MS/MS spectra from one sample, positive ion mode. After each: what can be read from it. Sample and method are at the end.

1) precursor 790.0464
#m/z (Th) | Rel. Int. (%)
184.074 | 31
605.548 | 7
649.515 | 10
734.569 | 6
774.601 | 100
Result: No confident match or formula. Elutes at 6.9 min.

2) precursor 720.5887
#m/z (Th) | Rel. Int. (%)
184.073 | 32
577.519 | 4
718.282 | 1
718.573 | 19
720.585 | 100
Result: [M+H]+ of PC O-32:0, C40H82NO7P (rule-based lipid annotation). Sum composition; the individual chains are not resolved. Elutes at 6.9 min.
Peaks:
184.073 C5H15NO4P+
577.519 C37H69O4+
720.585 precursor

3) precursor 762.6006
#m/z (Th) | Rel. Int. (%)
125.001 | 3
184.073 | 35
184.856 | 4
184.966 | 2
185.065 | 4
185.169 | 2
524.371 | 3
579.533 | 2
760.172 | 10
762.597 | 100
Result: PC 34:0, C42H84NO8P, [M+H]+; phosphatidylcholine by its class-specific fragments. Only the total of carbons and double bonds is known. Elutes at 7.0 min.
Peaks:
125.001 C2H6O4P+
184.073 C5H15NO4P+
524.371 C26H55NO7P+
579.533 C37H71O4+
762.597 precursor

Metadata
Species: Mus musculus
Time: 1 year old
Method: QTOF positive mode
Genotype: ABCA1/ABCG1 double knockout, RPE specific (Tyrosinase Cre)
Sex: male
Material: retinal tissue
Study: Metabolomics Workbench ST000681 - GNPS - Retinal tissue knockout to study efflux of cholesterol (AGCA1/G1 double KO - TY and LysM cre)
